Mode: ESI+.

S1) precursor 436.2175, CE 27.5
69.034 290 C4H5O+
79.055 135 C6H7+
81.034 239 C5H5O+
85.029 645 C4H5O2+
87.008 263 C3H3O3+
91.055 217 C7H7+
93.070 873 C7H9+
95.086 116 C7H11+
97.029 265 C5H5O2+
99.044 117 C5H7O2+
105.019 255 C3H5O4+
107.086 999 C8H11+
109.029 261 C6H5O2+
127.039 481 C6H7O3+
135.117 640 C10H15+
145.049 210 C6H9O4+
159.029 193 C6H7O5+
231.050 107 C9H11O7+
What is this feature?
The ion is C19H34NO10+. Estimated probability 1.00.

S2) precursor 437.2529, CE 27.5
55.055 383 C4H7+
67.055 652 C5H7+
69.034 347 C4H5O+
69.071 349 C5H9+
79.055 592 C6H7+
81.034 401 C5H5O+
81.070 999 C6H9+
91.055 937 C7H7+
93.070 560 C7H9+
95.086 550 C7H11+
97.029 329 C5H5O2+
105.070 738 C8H9+
107.086 415 C8H11+
119.086 453 C9H11+
133.101 487 C10H13+
150.091 499
275.200 740 C18H27O2+ loss of C6H10O5
437.254 473 precursor
Best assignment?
The ion is C24H37O7+. Estimated probability 0.93.

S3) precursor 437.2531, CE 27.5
67.055 897 C5H7+
79.055 368 C6H7+
81.070 999 C6H9+
91.055 222 C7H7+
93.070 482 C7H9+
95.013 462 C5H3O2+
95.086 777 C7H11+
105.070 194 C8H9+
107.086 304 C8H11+
109.101 483 C8H13+
121.101 255 C9H13+
123.117 239 C9H15+
135.117 185 C10H15+
141.018 287 C6H5O4+
177.039 203 C6H9O6+
243.210 220 C18H27+ loss of C6H10O7
261.221 477 C18H29O+ loss of C6H8O6
437.253 308 precursor
What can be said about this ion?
The ion is C24H37O7+. Estimated probability 0.95.

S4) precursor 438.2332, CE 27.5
67.055 57 C5H7+
69.034 88 C4H5O+
69.071 48 C5H9+
71.086 475 C5H11+
81.034 86 C5H5O+
81.070 51 C6H9+
85.029 181 C4H5O2+
87.008 75 C3H3O3+
91.055 49 C7H7+
95.086 48 C7H11+
97.029 97 C5H5O2+
99.081 999 C6H11O+
105.018 68 C3H5O4+
109.029 76 C6H5O2+
127.039 108 C6H7O3+
129.127 143 C8H17O+
145.049 49 C6H9O4+
173.154 719 C10H21O2+
Identity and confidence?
Ion C19H36NO10+, likely [M+NH4]+ of C19H32O10; structure open. Estimated probability 0.96.

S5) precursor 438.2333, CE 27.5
55.055 81 C4H7+
67.055 81 C5H7+
69.034 111 C4H5O+
69.071 100 C5H9+
70.066 123
71.086 440 C5H11+
81.034 102 C5H5O+
81.070 153 C6H9+
85.029 185 C4H5O2+
93.070 94 C7H9+
95.086 96 C7H11+
99.081 999 C6H11O+
105.070 78 C8H9+
119.086 86 C9H11+
127.039 93 C6H7O3+
129.127 121 C8H17O+
165.091 92 C10H13O2+
173.154 570 C10H21O2+
Identity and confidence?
Ion C19H36NO10+, likely [M+NH4]+ of C19H32O10; structure open. Estimated probability 0.92.

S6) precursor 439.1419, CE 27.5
96.922 175
185.042 12 C6H10NaO5+
203.053 28 C6H12NaO6+
277.089 276 C9H18NaO8+ loss of C6H10O5
295.086 9
365.105 96 C12H22NaO11+ loss of C3H6O2
381.078 33
439.142 999 precursor
Identity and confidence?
Ion C15H28NaO13+, likely [M+Na]+ of C15H28O13; structure open. Estimated probability 0.94.

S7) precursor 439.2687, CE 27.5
67.055 349 C5H7+
79.055 381 C6H7+
81.034 262 C5H5O+
81.071 330 C6H9+
91.055 425 C7H7+
93.070 446 C7H9+
95.086 263 C7H11+
105.070 475 C8H9+
107.086 256 C8H11+
119.086 410 C9H11+
121.101 207 C9H13+
133.101 402 C10H13+
135.117 224 C10H15+
147.117 422 C11H15+
161.132 305 C12H17+
241.195 282 C18H25+ loss of C6H14O7
259.206 999 C18H27O+ loss of C6H12O6
439.268 371 precursor
What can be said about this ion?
The ion is C24H39O7+. Estimated probability 0.95.

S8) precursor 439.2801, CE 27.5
81.071 46 C6H9+
84.045 94 C4H6NO+
85.029 112 C4H5O2+
86.061 51 C4H8NO+
102.055 45 C4H8NO2+
108.081 329 C7H10N+
130.050 425 C5H8NO3+
133.101 92 C10H13+
137.096 45 C9H13O+
204.138 60 C13H18NO+
222.149 100 C13H20NO2+
248.201 94 C16H26NO+ loss of C7H13NO5
264.196 91 C16H26NO2+ loss of C7H13NO4
266.212 675 C16H28NO2+ loss of C7H11NO4
310.237 152 C18H32NO3+ loss of C5H7NO3
378.228 75 C21H32NO5+ loss of C2H7NO
395.254 448 C21H35N2O5+ loss of C2H4O
439.281 999 precursor
Identity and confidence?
Tentative composition C23H39N2O6+. Estimated probability 0.53.

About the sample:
Study organism: Passiflora edulis
Mass spectrometer: Q Exactive
Study: Reference metabolome of Passiflora edulis, several tissues, redundant spectra removed
